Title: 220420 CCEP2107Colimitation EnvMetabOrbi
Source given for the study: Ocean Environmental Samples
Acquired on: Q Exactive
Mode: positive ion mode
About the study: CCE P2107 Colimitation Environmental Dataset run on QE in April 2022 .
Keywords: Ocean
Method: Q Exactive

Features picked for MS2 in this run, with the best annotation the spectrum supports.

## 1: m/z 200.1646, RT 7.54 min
81.0701 (100) [C6H9+ (C5H13NO2 lost)]
85.0650 (54) [C5H9O+ (C6H13NO lost)]
95.0856 (96) [C7H11+ (C4H11NO2 lost)]
105.0700 (15) [C8H9+ (C3H13NO2 lost)]
119.0857 (15) [C9H11+ (C2H11NO2 lost)]
121.1013 (13) [C9H13+ (C2H9NO2 lost)]
123.1169 (16) [C9H15+ (C2H7NO2 lost)]
147.1169 (62) [C11H15+ (2 H2O + NH3 lost)]
165.1276 (45) [C11H17O+ (H2O + NH3 lost)]
183.1382 (24) [C11H19O2+ (NH3 lost)]
ID: The ion is C11H22NO2+.

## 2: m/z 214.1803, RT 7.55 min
81.0701 (61) [C6H9+ (C6H15NO2 lost)]
95.0857 (53) [C7H11+ (C5H13NO2 lost)]
105.0701 (20) [C8H9+ (C4H15NO2 lost)]
119.0858 (20) [C9H11+ (C3H13NO2 lost)]
147.1169 (29) [C11H15+ (CH9NO2 lost)]
165.1275 (16) [C11H17O+ (CH7NO lost)]
179.1434 (18) [C12H19O+ (H2O + NH3 lost)]
182.1541 (23) [C11H20NO+ (CH4O lost)]
197.1539 (18) [C12H21O2+ (NH3 lost)]
214.1804 (100) [precursor]
ID: The ion is C12H24NO2+.

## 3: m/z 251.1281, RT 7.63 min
145.1013 (61) [C11H13+ (C3H6O4 lost)]
149.0962 (54) [C10H13O+ (C4H6O3 lost)]
163.1118 (36) [C11H15O+ (C3H4O3 lost)]
173.0962 (90) [C12H13O+ (C2H6O3 lost)]
191.1067 (100) [C12H15O2+ (C2H4O2 lost)]
193.0861 (36) [C11H13O3+ (C3H6O lost)]
205.1223 (37) [C13H17O2+ (CH2O2 lost)]
219.1015 (41) [C13H15O3+ (CH4O lost)]
233.1181 (40) [C14H17O3+ (H2O lost)]
251.1288 (90) [precursor]
ID: The ion is C14H19O4+.

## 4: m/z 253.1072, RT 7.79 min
149.0599 (8) [C9H9O2+ (C4H8O3 lost)]
151.0755 (6) [C9H11O2+ (C4H6O3 lost)]
177.0912 (6) [C11H13O2+ (C2H4O3 lost)]
193.0862 (23) [C11H13O3+ (C2H4O2 lost)]
193.1227 (9)
211.0967 (100) [C11H15O4+ (C2H2O lost)]
221.0812 (6) [C12H13O4+ (CH4O lost)]
221.1173 (16)
235.1330 (6)
253.1074 (36) [precursor]
ID: The ion is C13H17O5+.

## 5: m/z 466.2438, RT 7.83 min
107.0856 (34) [C8H11+]
119.0856 (38) [C9H11+]
353.1753 (36) [C22H25O4+ (C2H11NO4 lost)]
371.1871 (41)
385.2024 (42) [C23H29O5+ (CH7NO3 lost)]
399.1832 (45)
413.1929 (46)
417.1975 (46)
431.2080 (100) [C24H31O7+ (H2O + NH3 lost)]
449.2242 (54)
ID: Likely formula C24H32O8 ([M+NH4]+, ion C24H36NO8+).

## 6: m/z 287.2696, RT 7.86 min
88.0759 (2)
185.0964 (2)
226.2169 (100) [C14H28NO+ (C2H7NO lost)]
227.1078 (2)
227.1443 (2)
245.1541 (2)
269.1182 (2)
269.1546 (3)
270.2431 (13) [C16H32NO2+ (NH3 lost)]
287.2699 (23) [precursor]
ID: Likely formula C16H34N2O2 ([M+H]+, ion C16H35N2O2+).
Candidates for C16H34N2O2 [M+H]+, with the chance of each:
- N-[2-(2-hydroxyethylamino)ethyl]dodecanamide, CCCCCCCCCCCC(=O)NCCNCCO: 0.46
- not listed: 0.54

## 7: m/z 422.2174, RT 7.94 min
107.0857 (47) [C8H11+]
111.0443 (53) [C6H7O2+]
201.1119 (100) [C10H17O4+]
327.1594 (58) [C20H23O4+ (C2H9NO3 lost)]
341.1749 (47) [C21H25O4+ (CH7NO3 lost)]
359.1855 (59) [C21H27O5+ (CH5NO2 lost)]
380.1082 (76)
387.1804 (95) [C22H27O6+ (H2O + NH3 lost)]
387.2175 (50)
405.1900 (96) [C22H29O7+ (NH3 lost)]
ID: Likely formula C22H28O7 ([M+NH4]+, ion C22H32NO7+).

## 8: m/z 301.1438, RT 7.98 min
85.0286 (7) [C4H5O2+]
109.0286 (8) [C6H5O2+ (C12H16O2 lost)]
121.1014 (5) [C9H13+ (C9H8O4 lost)]
129.0549 (7) [C6H9O3+ (C12H12O lost)]
173.0962 (5) [C12H13O+ (C6H8O3 lost)]
213.1279 (6) [C15H17O+ (C3H4O3 lost)]
241.1226 (9) [C16H17O2+ (C2H4O2 lost)]
283.1339 (11) [C18H19O3+ (H2O lost)]
283.1702 (6)
301.1444 (100) [precursor]
ID: The ion is C18H21O4+.

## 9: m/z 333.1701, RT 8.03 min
119.0856 (28) [C9H11+]
179.0708 (31) [C10H11O3+ (C9H14O2 lost)]
227.1433 (28) [C16H19O+ (C3H6O4 lost)]
255.1385 (37) [C17H19O2+ (C2H6O3 lost)]
273.1492 (31) [C17H21O3+ (C2H4O2 lost)]
287.1642 (35) [C18H23O3+ (CH2O2 lost)]
301.1441 (30) [C18H21O4+ (CH4O lost)]
315.1595 (62) [C19H23O4+ (H2O lost)]
315.1957 (39)
333.1698 (100) [precursor]
ID: The ion is C19H25O5+.

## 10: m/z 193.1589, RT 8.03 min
81.0701 (32) [C6H9+ (C7H12O lost)]
95.0856 (50) [C7H11+ (C6H10O lost)]
105.0700 (37) [C8H9+ (C5H12O lost)]
109.1014 (32) [C8H13+ (C5H8O lost)]
119.0857 (56) [C9H11+ (C4H10O lost)]
133.1013 (73) [C10H13+ (C3H8O lost)]
135.1170 (36) [C10H15+ (C3H6O lost)]
147.1170 (44) [C11H15+ (C2H6O lost)]
175.1483 (100) [C13H19+ (H2O lost)]
193.1587 (96) [precursor]
ID: The ion is C13H21O+.

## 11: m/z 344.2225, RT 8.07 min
95.0857 (10) [C7H11+]
98.0602 (20) [C5H8NO+]
157.1013 (13) [C12H13+ (C9H17NO3 lost)]
185.0963 (81) [C13H13O+ (C8H17NO2 lost)]
202.1226 (18) [C13H16NO+ (C8H14O2 lost)]
273.1647 (10) [C21H21+ (H9NO3 lost)]
277.1441 (12)
295.1543 (13)
309.1708 (11)
344.2227 (100) [precursor]
ID: The ion is C21H30NO3+.

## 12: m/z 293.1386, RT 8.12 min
141.0547 (34) [C7H9O3+ (C9H12O2 lost)]
173.0963 (37) [C12H13O+ (C4H8O4 lost)]
187.1119 (36) [C13H15O+ (C3H6O4 lost)]
201.0911 (38) [C13H13O2+ (C3H8O3 lost)]
215.1071 (90) [C14H15O2+ (C2H6O3 lost)]
233.1177 (87) [C14H17O3+ (C2H4O2 lost)]
243.1017 (88) [C15H15O3+ (CH6O2 lost)]
261.1133 (100) [C15H17O4+ (CH4O lost)]
275.1653 (43)
293.1397 (72) [precursor]
ID: The ion is C16H21O5+.

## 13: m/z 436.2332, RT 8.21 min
133.1013 (40) [C10H13+]
201.1122 (74) [C10H17O4+]
323.1644 (45) [C21H23O3+ (C2H11NO4 lost)]
341.1755 (43) [C21H25O4+ (C2H9NO3 lost)]
355.1904 (52) [C22H27O4+ (CH7NO3 lost)]
373.2019 (49) [C22H29O5+ (CH5NO2 lost)]
383.1832 (41)
387.1847 (53)
401.1957 (100) [C23H29O6+ (H2O + NH3 lost)]
419.2121 (74)
ID: Likely formula C23H30O7 ([M+NH4]+, ion C23H34NO7+).

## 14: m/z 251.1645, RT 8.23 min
145.1013 (10) [C11H13+ (C4H10O3 lost)]
147.1170 (19) [C11H15+ (C4H8O3 lost)]
157.1014 (9) [C12H13+ (C3H10O3 lost)]
175.1120 (25) [C12H15O+ (C3H8O2 lost)]
191.1070 (13) [C12H15O2+ (C3H8O lost)]
197.1327 (7) [C15H17+ (3 H2O lost)]
205.1590 (20) [C14H21O+ (CH2O2 lost)]
215.1434 (12) [C15H19O+ (2 H2O lost)]
233.1539 (18) [C15H21O2+ (H2O lost)]
251.1646 (100) [precursor]
ID: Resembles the [M+H]+ spectrum of Damsin (C=C1C(=O)OC2C1CCC(C)C1CCC(=O)C12C, m/z 249.1485); the precursor differs by +H2. Likely C15H22O3, observed as [M+H]+. Most simply two more hydrogens (a reduced form), position undetermined. The formula is firmer than the structure.

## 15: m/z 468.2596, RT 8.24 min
95.0859 (10) [C7H11+]
121.1011 (11) [C9H13+]
240.2324 (100) [C15H30NO+]
355.1914 (12) [C22H27O4+ (C2H11NO4 lost)]
373.1618 (11)
401.2030 (11)
415.2122 (12) [C24H31O6+ (2 H2O + NH3 lost)]
419.1638 (16)
423.2885 (16)
433.2318 (14)
ID: The ion is C24H38NO8+.

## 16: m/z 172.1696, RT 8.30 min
100.1121 (4) [C6H14N+ (C4H8O lost)]
101.1155 (7)
109.1012 (2) [C8H13+ (C2H9NO lost)]
112.0756 (1)
116.1071 (18) [C6H14NO+ (C4H8 lost)]
126.0912 (1)
130.1592 (18) [C8H20N+ (C2H2O lost)]
143.1499 (1)
148.9772 (1)
172.1698 (100) [precursor]
ID: Likely formula C10H21NO ([M+H]+, ion C10H22NO+).
Candidates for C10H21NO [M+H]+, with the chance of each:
- N,N-Dibutylacetamide, CCCCN(CCCC)C(C)=O: 0.12
- not listed: 0.88

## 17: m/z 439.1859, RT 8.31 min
305.1279 (11) [C19H17N2O2+ (C5H10O4 lost)]
311.1383 (12) [C18H19N2O3+ (C6H8O3 lost)]
323.1393 (61) [C19H19N2O3+ (C5H8O3 lost)]
337.1550 (12) [C20H21N2O3+ (C4H6O3 lost)]
361.1555 (26) [C22H21N2O3+ (C2H6O3 lost)]
365.1500 (100) [C21H21N2O4+ (C3H6O2 lost)]
397.1759 (35) [C22H25N2O5+ (C2H2O lost)]
407.1614 (16) [C23H23N2O5+ (CH4O lost)]
421.1747 (18)
439.1827 (26) [precursor]
ID: Likely formula C24H26N2O6 ([M+H]+, ion C24H27N2O6+).

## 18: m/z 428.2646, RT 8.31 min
83.0493 (26) [C5H7O+]
95.0492 (28) [C6H7O+]
95.0856 (17) [C7H11+]
107.0856 (13) [C8H11+]
109.0649 (24) [C7H9O+]
123.0805 (13) [C8H11O+]
125.0598 (13) [C7H9O2+]
157.0861 (18) [C8H13O3+]
165.0912 (100) [C10H13O2+]
197.1173 (56) [C11H17O3+]
ID: The ion is C22H38NO7+.

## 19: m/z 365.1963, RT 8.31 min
107.0855 (45) [C8H11+]
121.0650 (40) [C8H9O+]
161.0962 (52) [C11H13O+]
185.0965 (39) [C13H13O+ (C7H16O5 lost)]
203.1067 (100) [C13H15O2+ (C7H14O4 lost)]
231.1017 (58) [C14H15O3+ (C6H14O3 lost)]
287.1641 (44) [C18H23O3+ (C2H6O3 lost)]
333.1702 (40) [C19H25O5+ (CH4O lost)]
347.1859 (62) [C20H27O5+ (H2O lost)]
365.1953 (60) [precursor]
ID: The ion is C20H29O6+.

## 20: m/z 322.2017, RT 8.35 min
119.0872 (8)
151.0756 (6)
187.1120 (8) [C13H15O+ (C5H13NO3 lost)]
227.1433 (7) [C16H19O+ (C2H9NO3 lost)]
241.1591 (6) [C17H21O+ (CH7NO3 lost)]
259.1700 (5) [C17H23O2+ (CH5NO2 lost)]
269.1545 (6) [C18H21O2+ (2 H2O + NH3 lost)]
287.1646 (100) [C18H23O3+ (H2O + NH3 lost)]
305.1747 (32) [C18H25O4+ (NH3 lost)]
322.2021 (15) [precursor]
ID: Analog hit: Psilostachyin B | C=C1C(=O)OC2C1CCC(C)=C1CCC(=O)OC12C | [M+NH4]+ | delta +42.0470 | +C3H6. Formula C18H24O4, [M+NH4]+. The formula is firmer than the structure.

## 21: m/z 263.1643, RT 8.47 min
119.0856 (11) [C9H11+ (C7H12O3 lost)]
157.1014 (13) [C12H13+ (C4H10O3 lost)]
161.0963 (12) [C11H13O+ (C5H10O2 lost)]
175.1121 (11) [C12H15O+ (C4H8O2 lost)]
177.1276 (23) [C12H17O+ (C4H6O2 lost)]
189.0913 (14) [C12H13O2+ (C4H10O lost)]
203.1069 (20)
203.1433 (17) [C14H19O+ (C2H4O2 lost)]
245.1539 (21) [C16H21O2+ (H2O lost)]
263.1644 (100) [precursor]
ID: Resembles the [M+H-H2O]+ spectrum of artemisinin (CC1CCC2C(C)C(=O)OC3OC4(C)CCC1C32OO4, m/z 265.1434); the precursor differs by +CH2 -O. Ion formula C16H23O3+. The scaffold is a hypothesis.

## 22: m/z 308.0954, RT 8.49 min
81.0701 (5) [C6H9+]
109.0286 (8) [C6H5O2+ (C9H13NO2S lost)]
111.0441 (6) [C6H7O2+ (C9H11NO2S lost)]
121.0398 (6)
156.9956 (44) [C6H5O3S+ (C9H13NO lost)]
197.0269 (11) [C9H9O3S+ (C6H9NO lost)]
245.1539 (4)
273.1487 (5)
291.0689 (100) [C15H15O4S+ (NH3 lost)]
291.1586 (13)
ID: The ion is C15H18NO4S+.

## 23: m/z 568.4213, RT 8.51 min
95.0856 (11) [C7H11+]
99.0442 (12) [C5H7O2+]
119.0860 (5) [C9H11+]
121.1010 (5) [C9H13+]
170.1179 (11) [C9H16NO2+]
238.1810 (5) [C14H24NO2+]
326.2332 (7) [C18H32NO4+]
532.3991 (8) [C32H54NO5+ (2 H2O lost)]
550.4114 (23) [C32H56NO6+ (H2O lost)]
568.4220 (100) [precursor]
ID: The ion is C32H58NO7+.

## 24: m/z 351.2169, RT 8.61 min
107.0856 (48) [C8H11+]
121.1012 (9) [C9H13+]
139.1118 (13) [C9H15O+]
149.0963 (13) [C10H13O+]
167.1069 (89) [C10H15O2+ (C10H16O3 lost)]
243.2111 (37) [C18H27+ (C2H4O5 lost)]
287.2008 (100) [C19H27O2+ (CH2O2 + H2O lost)]
289.2162 (13) [C19H29O2+ (CH2O3 lost)]
305.2111 (9) [C19H29O3+ (CH2O2 lost)]
333.2062 (30) [C20H29O4+ (H2O lost)]
ID: The ion is C20H31O5+.

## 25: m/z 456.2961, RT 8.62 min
95.0856 (100) [C7H11+]
109.1013 (67) [C8H13+]
133.1012 (66) [C10H13+]
151.0755 (52) [C9H11O2+]
169.0865 (78) [C9H13O3+]
177.0912 (50) [C11H13O2+]
195.1017 (59) [C11H15O3+]
213.1123 (57) [C11H17O4+]
385.2392 (52)
403.2539 (69)
ID: Likely formula C24H38O7 ([M+NH4]+, ion C24H42NO7+).

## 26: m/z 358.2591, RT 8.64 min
90.0551 (100) [C3H8NO2+]
95.0857 (22) [C7H11+]
109.1013 (13) [C8H13+]
192.1020 (21) [C11H14NO2+ (C8H22O3 lost)]
241.2358 (16)
251.2009 (19) [C16H27O2+ (C3H9NO3 lost)]
255.2514 (20)
280.2274 (12) [C17H30NO2+ (C2H6O3 lost)]
308.2221 (12) [C18H30NO3+ (CH6O2 lost)]
340.2486 (22) [C19H34NO4+ (H2O lost)]
ID: Likely formula C19H35NO5 ([M+H]+, ion C19H36NO5+). Likely class: Carboxylic acids and derivatives.

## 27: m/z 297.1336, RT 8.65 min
161.0963 (21) [C11H13O+ (C4H8O5 lost)]
173.0600 (98)
177.0912 (15) [C11H13O2+ (C4H8O4 lost)]
188.0834 (22) [C12H12O2+•]
189.0912 (34) [C12H13O2+ (C3H8O4 lost)]
205.0862 (71) [C12H13O3+ (C3H8O3 lost)]
209.0809 (16) [C11H13O4+ (C4H8O2 lost)]
221.1174 (54) [C13H17O3+ (C2H4O3 lost)]
237.1122 (100) [C13H17O4+ (C2H4O2 lost)]
265.1070 (27) [C14H17O5+ (CH4O lost)]
ID: Likely formula C15H20O6 ([M+H]+, ion C15H21O6+).

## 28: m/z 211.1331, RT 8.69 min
95.0856 (2)
109.1013 (2)
119.0857 (2)
123.0806 (3)
133.1013 (8) [C10H13+ (C2H6O3 lost)]
147.1172 (3)
151.1120 (100) [C10H15O+ (C2H4O2 lost)]
165.1276 (13) [C11H17O+ (CH2O2 lost)]
193.1224 (5) [C12H17O2+ (H2O lost)]
211.1328 (21) [precursor]
ID: Likely formula C12H18O3 ([M+H]+, ion C12H19O3+).
Candidates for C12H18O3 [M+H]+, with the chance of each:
- Jasmonic acid, CCC=CCC1C(=O)CCC1CC(=O)O: 0.21
- CCCc1oc(CCC(=O)O)c(C)c1C (in silico): 0.09
- not listed: 0.70

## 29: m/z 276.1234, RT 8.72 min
107.0856 (2) [C8H11+ (C7H7NO4 lost)]
121.1015 (2) [C9H13+ (C6H5NO4 lost)]
150.0906 (2) [C9H12NO+ (C6H6O3 lost)]
188.1069 (12) [C12H14NO+ (C3H4O3 lost)]
202.0860 (2) [C12H12NO2+ (C3H6O2 lost)]
216.1021 (21) [C13H14NO2+ (C2H4O2 lost)]
223.1698 (4)
244.0967 (18) [C14H14NO3+ (CH4O lost)]
258.1550 (2)
276.1234 (100) [precursor]
ID: The ion is C15H18NO4+.

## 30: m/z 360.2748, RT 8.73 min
81.0702 (9) [C6H9+]
90.0551 (100) [C3H8NO2+]
95.0856 (11) [C7H11+]
109.1014 (8) [C8H13+]
133.1013 (7) [C10H13+]
145.1012 (7) [C11H13+]
217.1956 (8) [C16H25+ (C3H13NO5 lost)]
271.2271 (12) [C16H31O3+ (C3H7NO2 lost)]
310.2378 (9) [C18H32NO3+ (CH6O2 lost)]
342.2650 (8) [C19H36NO4+ (H2O lost)]
ID: Likely formula C19H37NO5 ([M+H]+, ion C19H38NO5+).

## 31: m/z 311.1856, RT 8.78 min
101.0599 (83) [C5H9O2+]
109.0649 (32) [C7H9O+]
129.0548 (100) [C6H9O3+ (C11H18O2 lost)]
165.1277 (22) [C11H17O+ (C6H10O4 lost)]
181.0867 (14) [C10H13O3+ (C7H14O2 lost)]
191.1066 (13) [C12H15O2+ (C5H12O3 lost)]
233.1539 (39) [C15H21O2+ (C2H6O3 lost)]
251.1648 (20) [C15H23O3+ (C2H4O2 lost)]
261.1490 (41) [C16H21O3+ (CH6O2 lost)]
279.1595 (46) [C16H23O4+ (CH4O lost)]
ID: The ion is C17H27O5+.

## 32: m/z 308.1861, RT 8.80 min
99.0806 (28) [C6H11O+]
151.0756 (14) [C9H11O2+ (C8H15NO2 lost)]
161.0599 (24) [C10H9O2+ (C7H17NO2 lost)]
185.0599 (11)
193.0862 (98) [C11H13O3+ (C6H13NO lost)]
201.1277 (10) [C14H17O+ (C3H9NO3 lost)]
231.1384 (10) [C15H19O2+ (C2H7NO2 lost)]
273.1488 (15) [C17H21O3+ (H2O + NH3 lost)]
291.1595 (100) [C17H23O4+ (NH3 lost)]
308.1874 (8) [precursor]
ID: Likely formula C17H22O4 ([M+NH4]+, ion C17H26NO4+).

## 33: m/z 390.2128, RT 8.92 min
83.0494 (9) [C5H7O+]
101.0599 (15) [C5H9O2+]
111.0442 (46) [C6H7O2+]
129.0548 (18) [C6H9O3+]
147.0654 (4)
169.0862 (16) [C9H13O3+]
187.0968 (94) [C9H15O4+]
227.1279 (12) [C12H19O4+ (C6H13NO4 lost)]
245.1385 (8) [C12H21O5+ (C6H11NO3 lost)]
373.1865 (100) [C18H29O8+ (NH3 lost)]
ID: The ion is C18H32NO8+. Likely class: Carboxylic acids and derivatives.

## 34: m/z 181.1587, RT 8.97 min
81.0702 (43) [C6H9+ (C6H12O lost)]
83.0858 (46) [C6H11+ (C6H10O lost)]
93.0700 (50) [C7H9+ (C5H12O lost)]
107.0857 (74) [C8H11+ (C4H10O lost)]
121.0650 (46)
121.1014 (100) [C9H13+ (C3H8O lost)]
123.0807 (44) [C8H11O+ (C4H10 lost)]
163.1121 (56)
163.1483 (53) [C12H19+ (H2O lost)]
181.1588 (72) [precursor]
ID: The ion is C12H21O+.

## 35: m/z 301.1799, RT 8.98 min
93.0700 (19) [C7H9+]
107.0856 (26) [C8H11+ (C11H14O3 lost)]
121.1012 (22) [C9H13+ (C10H12O3 lost)]
149.0964 (19) [C10H13O+ (C9H12O2 lost)]
177.0913 (23) [C11H13O2+ (C8H12O lost)]
195.0653 (27)
241.1217 (18) [C16H17O2+ (C3H8O lost)]
255.1746 (23) [C18H23O+ (CH2O2 lost)]
283.1696 (61) [C19H23O2+ (H2O lost)]
301.1802 (100) [precursor]
ID: The ion is C19H25O3+.

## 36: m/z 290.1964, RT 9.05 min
109.1013 (9) [C8H13+ (C6H15NO5 lost)]
111.0442 (19) [C6H7O2+ (C8H21NO3 lost)]
153.1275 (17) [C10H17O+ (C4H11NO4 lost)]
163.1119 (30) [C11H15O+ (C3H13NO4 lost)]
173.0964 (8) [C12H13O+ (C2H15NO4 lost)]
181.1225 (38) [C11H17O2+ (C3H11NO3 lost)]
191.1068 (52) [C12H15O2+ (C2H13NO3 lost)]
209.1174 (36) [C12H17O3+ (C2H11NO2 lost)]
227.1280 (100) [C12H19O4+ (C2H9NO lost)]
241.1437 (52)
ID: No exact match. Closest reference: 4-Oxododecanedioic acid, O=C(O)CCCCCCCC(=O)CCC(=O)O ([M+NH4]+ 262.1649), shifted by +28.0313 (+C2H4). Likely C14H24O5, observed as [M+NH4]+. The formula is firmer than the structure.

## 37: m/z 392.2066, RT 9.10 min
149.0236 (100) [C8H5O3+]
150.0269 (47)
297.1488 (43) [C19H21O3+ (C2H9NO3 lost)]
325.1446 (49) [C20H21O4+ (CH9NO2 lost)]
329.1749 (22) [C20H25O4+ (CH5NO2 lost)]
343.1546 (82) [C20H23O5+ (CH7NO lost)]
357.1691 (28) [C21H25O5+ (H2O + NH3 lost)]
357.2070 (23)
361.1648 (63) [C20H25O6+ (CH5N lost)]
375.1797 (29) [C21H27O6+ (NH3 lost)]
ID: Likely formula C21H26O6 ([M+NH4]+, ion C21H30NO6+).

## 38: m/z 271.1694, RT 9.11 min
111.0805 (20) [C7H11O+ (C11H12O lost)]
157.1014 (21) [C12H13+ (C6H10O2 lost)]
161.0962 (39) [C11H13O+ (C7H10O lost)]
175.1120 (14) [C12H15O+ (C6H8O lost)]
197.0977 (15)
226.1230 (38)
228.1259 (21)
243.1507 (20)
256.1212 (13)
271.1698 (100) [precursor]
ID: The ion is C18H23O2+.
